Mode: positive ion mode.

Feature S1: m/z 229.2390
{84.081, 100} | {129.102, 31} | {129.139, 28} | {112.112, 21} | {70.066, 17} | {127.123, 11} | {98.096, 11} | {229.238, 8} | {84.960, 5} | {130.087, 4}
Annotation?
The ion is C12H29N4+. Class: Organonitrogen compounds. Confidence 0.99. Retention time: 12 s.
Possible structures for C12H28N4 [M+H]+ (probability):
- CC=NCCCNCCCCNCCCN (0.48)
- not listed (0.52)
Peak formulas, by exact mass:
- 229.238 C12H29N4+ precursor
- 129.139 C7H17N2+
- 127.123 C7H15N2+
- 112.112 C7H14N+
- 98.096 C6H12N+
- 84.081 C5H10N+
- 70.066 C4H8N+

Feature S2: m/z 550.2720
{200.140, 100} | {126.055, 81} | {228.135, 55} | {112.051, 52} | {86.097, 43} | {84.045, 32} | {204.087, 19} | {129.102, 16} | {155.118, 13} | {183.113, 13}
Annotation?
C22H40N5O11+; most likely C22H39N5O11 as [M+H]+. No structure assigned. Confidence 0.96. Retention time: 26 s.
Possible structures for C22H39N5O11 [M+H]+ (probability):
- CCC(C)C(NC(=O)C(N)CC(=O)NC1OC(CO)C(O)C(O)C1NC(C)=O)C(=O)NC(C(=O)O)C(C)O (in silico) (0.08)
- CCC(C)C(NC(=O)C(N)CC(N)=O)C(=O)NC(C(=O)O)C(C)OC1OC(CO)C(O)C(O)C1NC(C)=O (in silico) (0.03)
- not listed (0.89)
Peak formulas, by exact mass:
- 228.135 C10H18N3O3+
- 204.087 C8H14NO5+
- 200.140 C9H18N3O2+
- 183.113 C9H15N2O2+
- 155.118 C8H15N2O+
- 129.102 C6H13N2O+
- 126.055 C6H8NO2+
- 112.051 C4H6N3O+
- 86.097 C5H12N+
- 84.045 C4H6NO+

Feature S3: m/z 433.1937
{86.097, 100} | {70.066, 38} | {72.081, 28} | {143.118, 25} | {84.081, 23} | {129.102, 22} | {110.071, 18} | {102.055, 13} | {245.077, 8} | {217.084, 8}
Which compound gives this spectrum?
C17H29N4O9+; most likely C17H28N4O9 as [M+H]+. No structure assigned. Confidence 0.96. Retention time: 35 s.
Peak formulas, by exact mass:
- 245.077 C9H13N2O6+
- 143.118 C7H15N2O+
- 129.102 C6H13N2O+
- 110.071 C5H8N3+
- 102.055 C4H8NO2+
- 86.097 C5H12N+
- 84.081 C5H10N+
- 72.081 C4H10N+
- 70.066 C4H8N+

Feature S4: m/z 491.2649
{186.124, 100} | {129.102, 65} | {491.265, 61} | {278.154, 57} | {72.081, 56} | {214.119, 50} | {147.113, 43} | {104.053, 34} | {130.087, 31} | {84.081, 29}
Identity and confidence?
C20H39N6O6S+; most likely C20H38N6O6S as [M+H]+. No structure assigned. Class: Polypeptides. Confidence 0.99. Retention time: 130 s.
Possible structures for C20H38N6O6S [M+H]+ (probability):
- CSCCC(NC(=O)C(NC(=O)C(N)CC(N)=O)C(C)C)C(=O)NC(CCCCN)C(=O)O (in silico) (0.21)
- not listed (0.79)
Peak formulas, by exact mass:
- 491.265 C20H39N6O6S+ precursor
- 214.119 C9H16N3O3+
- 186.124 C8H16N3O2+
- 147.113 C6H15N2O2+
- 130.087 C6H12NO2+
- 129.102 C6H13N2O+
- 104.053 C4H10NS+
- 84.081 C5H10N+
- 72.081 C4H10N+

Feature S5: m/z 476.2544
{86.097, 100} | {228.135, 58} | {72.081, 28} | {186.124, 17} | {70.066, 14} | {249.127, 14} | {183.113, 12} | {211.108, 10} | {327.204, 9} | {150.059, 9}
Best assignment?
C20H38N5O6S+; most likely C20H37N5O6S as [M+H]+. No structure assigned. Confidence 0.99. Retention time: 154 s.
Possible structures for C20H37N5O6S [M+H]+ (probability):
- CCC(C)C(N)C(=O)NC(CC(N)=O)C(=O)NC(C(=O)NC(CCSC)C(=O)O)C(C)C (in silico) (0.14)
- not listed (0.86)
Peak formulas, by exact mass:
- 327.204 C15H27N4O4+
- 228.135 C10H18N3O3+
- 211.108 C10H15N2O3+
- 186.124 C8H16N3O2+
- 183.113 C9H15N2O2+
- 150.059 C5H12NO2S+
- 86.097 C5H12N+
- 72.081 C4H10N+
- 70.066 C4H8N+

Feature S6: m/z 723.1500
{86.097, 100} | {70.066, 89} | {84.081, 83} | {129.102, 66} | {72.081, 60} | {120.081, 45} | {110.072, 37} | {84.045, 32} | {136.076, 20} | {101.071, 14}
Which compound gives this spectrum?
Formula C22H34N4O21S ([M+H]+), rings plus double bonds: 8. No structure assigned. Retention time: 242 s.
Peak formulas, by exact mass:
- 136.076 C8H10NO+
- 129.102 C6H13N2O+
- 120.081 C8H10N+
- 110.072 C5H8N3+
- 101.071 C4H9N2O+
- 86.097 C5H12N+
- 84.081 C5H10N+
- 84.045 C4H6NO+
- 72.081 C4H10N+
- 70.066 C4H8N+

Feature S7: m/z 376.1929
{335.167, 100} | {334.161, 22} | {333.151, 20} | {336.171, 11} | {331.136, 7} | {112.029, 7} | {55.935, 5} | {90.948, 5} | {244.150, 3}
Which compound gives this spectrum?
No confident match or formula. Retention time: 468 s.

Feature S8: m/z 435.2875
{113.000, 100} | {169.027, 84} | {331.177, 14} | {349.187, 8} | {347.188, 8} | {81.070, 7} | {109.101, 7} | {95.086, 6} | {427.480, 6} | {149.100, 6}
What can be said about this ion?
The ion is C27H40NaO3+. Another ion of the same compound would help confirm this. Confidence 0.91. Retention time: 488 s.
Peak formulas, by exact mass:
- 169.027 C9H6NaO2+
- 109.101 C8H13+
- 95.086 C7H11+
- 81.070 C6H9+

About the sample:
Source: Mus musculus
MS platform: Q Exactive
Sample: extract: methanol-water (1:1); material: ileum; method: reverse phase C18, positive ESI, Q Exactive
Dataset: ABX 3D Mouse Plates 1-16
Accession: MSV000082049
